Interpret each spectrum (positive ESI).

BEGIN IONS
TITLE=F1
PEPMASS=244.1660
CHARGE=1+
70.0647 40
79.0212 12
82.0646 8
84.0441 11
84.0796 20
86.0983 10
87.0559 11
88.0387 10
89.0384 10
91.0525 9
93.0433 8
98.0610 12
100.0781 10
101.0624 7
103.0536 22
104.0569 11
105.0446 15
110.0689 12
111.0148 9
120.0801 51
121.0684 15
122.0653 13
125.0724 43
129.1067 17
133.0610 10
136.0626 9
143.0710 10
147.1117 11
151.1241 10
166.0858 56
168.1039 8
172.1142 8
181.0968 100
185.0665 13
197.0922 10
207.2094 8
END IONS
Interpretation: The ion is C11H22N3O3+. This ion alone may not settle the call. (p = 0.91). Observed at 4.2 min.
Peaks: 70.0647: C4H8N+; 82.0646: C5H8N+; 84.0441: C4H6NO+; 87.0559: C3H7N2O+; 88.0387: C3H6NO2+; 89.0384: C7H5+; 98.0610: C5H8NO+; 103.0536: C8H7+; 105.0446: C6H5N2+; 120.0801: C8H10N+; 133.0610: C4H9N2O3+; 143.0710: C7H11O3+; 151.1241: C9H15N2+ (C2H7NO3 lost); 166.0858: C9H12NO2+ (C2H10N2O lost); 181.0968: C9H13N2O2+ (C2H9NO lost)

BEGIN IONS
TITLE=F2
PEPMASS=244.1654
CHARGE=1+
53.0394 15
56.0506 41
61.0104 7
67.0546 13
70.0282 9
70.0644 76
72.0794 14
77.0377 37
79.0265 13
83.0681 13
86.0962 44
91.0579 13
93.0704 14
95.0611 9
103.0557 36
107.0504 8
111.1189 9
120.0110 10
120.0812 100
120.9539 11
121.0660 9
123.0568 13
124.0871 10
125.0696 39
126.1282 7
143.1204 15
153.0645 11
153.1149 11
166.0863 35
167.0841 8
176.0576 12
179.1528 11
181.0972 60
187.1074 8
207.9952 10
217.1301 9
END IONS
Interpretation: The ion is C11H22N3O3+. This ion alone may not settle the call. (p = 0.91). Observed at 4.3 min.
Peaks: 53.0394: C4H5+; 56.0506: C3H6N+; 67.0546: C5H7+; 70.0282: C3H4NO+; 70.0644: C4H8N+; 86.0962: C5H12N+; 93.0704: C7H9+; 95.0611: C5H7N2+; 120.0812: C8H10N+; 124.0871: C6H10N3+; 126.1282: C8H16N+; 166.0863: C9H12NO2+ (C2H10N2O lost); 181.0972: C9H13N2O2+ (C2H9NO lost); 187.1074: C8H15N2O3+ (C3H7N lost)

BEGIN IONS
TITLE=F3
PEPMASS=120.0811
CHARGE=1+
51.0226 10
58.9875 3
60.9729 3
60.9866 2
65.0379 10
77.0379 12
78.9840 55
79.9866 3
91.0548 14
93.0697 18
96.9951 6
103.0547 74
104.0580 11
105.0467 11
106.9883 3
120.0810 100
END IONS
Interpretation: The ion is C8H10N+. May be an in-source fragment. (p = 1.00). Observed at 4.3 min.
Peaks: 51.0226: C4H3+ (C4H7N lost); 65.0379: C5H5+ (C3H5N lost); 77.0379: C6H5+ (C2H5N lost); 91.0548: C7H7+ (CH3N lost); 93.0697: C7H9+ (HCN lost); 103.0547: C8H7+ (NH3 lost); 120.0810: C8H10N+ precursor

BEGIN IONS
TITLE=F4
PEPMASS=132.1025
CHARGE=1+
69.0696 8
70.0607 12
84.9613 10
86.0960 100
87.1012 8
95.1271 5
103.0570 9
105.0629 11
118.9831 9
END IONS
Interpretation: Ion C6H14NO2+, likely [M+H]+ of C6H13NO2; structure open. Likely class: Carboxylic acids and derivatives. (p = 0.95). Observed at 4.3 min.
Peaks: 69.0696: C5H9+ (CH5NO2 lost); 86.0960: C5H12N+ (CH2O2 lost)
Possible structures for C6H13NO2 [M+H]+ (probability): Leucine, CC(C)CC(N)C(=O)O 0.39; Isoleucine, CCC(C)C(N)C(=O)O 0.06; other 0.55

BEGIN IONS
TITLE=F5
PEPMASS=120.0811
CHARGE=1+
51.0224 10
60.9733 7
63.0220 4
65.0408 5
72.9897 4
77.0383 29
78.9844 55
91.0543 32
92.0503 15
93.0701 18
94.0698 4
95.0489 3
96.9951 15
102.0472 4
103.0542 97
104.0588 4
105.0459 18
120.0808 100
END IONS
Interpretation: The ion is C8H10N+. May be an in-source fragment. (p = 1.00). Observed at 4.3 min.
Peaks: 51.0224: C4H3+ (C4H7N lost); 77.0383: C6H5+ (C2H5N lost); 91.0543: C7H7+ (CH3N lost); 92.0503: C6H6N+ (C2H4 lost); 93.0701: C7H9+ (HCN lost); 103.0542: C8H7+ (NH3 lost); 120.0808: C8H10N+ precursor

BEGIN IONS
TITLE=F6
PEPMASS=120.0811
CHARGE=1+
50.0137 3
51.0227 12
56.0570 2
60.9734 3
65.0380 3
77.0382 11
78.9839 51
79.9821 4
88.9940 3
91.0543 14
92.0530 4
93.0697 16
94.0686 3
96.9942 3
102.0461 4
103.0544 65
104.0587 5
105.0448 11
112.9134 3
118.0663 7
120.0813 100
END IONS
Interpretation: The ion is C8H10N+. May be an in-source fragment. (p = 1.00). Observed at 4.4 min.
Peaks: 51.0227: C4H3+ (C4H7N lost); 65.0380: C5H5+ (C3H5N lost); 77.0382: C6H5+ (C2H5N lost); 91.0543: C7H7+ (CH3N lost); 93.0697: C7H9+ (HCN lost); 103.0544: C8H7+ (NH3 lost); 120.0813: C8H10N+ precursor

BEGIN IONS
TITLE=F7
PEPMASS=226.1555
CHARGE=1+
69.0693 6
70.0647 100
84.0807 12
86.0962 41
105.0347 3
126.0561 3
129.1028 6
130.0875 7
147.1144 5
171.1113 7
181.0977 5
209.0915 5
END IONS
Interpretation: The ion is C11H20N3O2+. (p = 0.98). Observed at 4.4 min.
Peaks: 69.0693: C5H9+; 70.0647: C4H8N+; 84.0807: C5H10N+; 86.0962: C5H12N+; 129.1028: C6H13N2O+ (C5H7NO lost); 130.0875: C6H12NO2+ (C5H8N2 lost); 181.0977: C9H13N2O2+ (C2H7N lost)

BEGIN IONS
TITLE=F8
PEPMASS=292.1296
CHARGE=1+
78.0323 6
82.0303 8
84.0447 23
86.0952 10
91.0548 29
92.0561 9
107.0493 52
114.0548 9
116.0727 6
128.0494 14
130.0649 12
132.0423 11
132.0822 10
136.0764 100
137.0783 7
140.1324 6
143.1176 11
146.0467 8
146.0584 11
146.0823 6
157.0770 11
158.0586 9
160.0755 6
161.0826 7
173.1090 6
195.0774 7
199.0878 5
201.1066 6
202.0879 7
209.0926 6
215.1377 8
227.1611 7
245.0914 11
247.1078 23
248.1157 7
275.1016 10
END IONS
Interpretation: Ion C14H18N3O4+, likely [M+H]+ of C14H17N3O4; structure open. Likely class: Carboxylic acids and derivatives. (p = 0.79). Observed at 4.4 min.
Peaks: 84.0447: C4H6NO+; 91.0548: C7H7+; 107.0493: C7H7O+; 114.0548: C5H8NO2+; 128.0494: C9H6N+; 130.0649: C9H8N+; 136.0764: C8H10NO+; 146.0823: C6H12NO3+; 157.0770: C10H9N2+; 160.0755: C10H10NO+; 195.0774: C9H11N2O3+ (C5H7NO lost); 199.0878: C12H11N2O+ (C2H7NO3 lost); 209.0926: C10H13N2O3+ (C4H5NO lost); 247.1078: C13H15N2O3+ (CH3NO lost)

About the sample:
Organism or sample type: Pseudomonas aeruginosa
Instrument: timsTOF Pro
Material: bacterial cell pellet
Medium: LB medium
Extract: methanol
Strain: isolate CH4591
Time: grown to OD600 about 2
Method: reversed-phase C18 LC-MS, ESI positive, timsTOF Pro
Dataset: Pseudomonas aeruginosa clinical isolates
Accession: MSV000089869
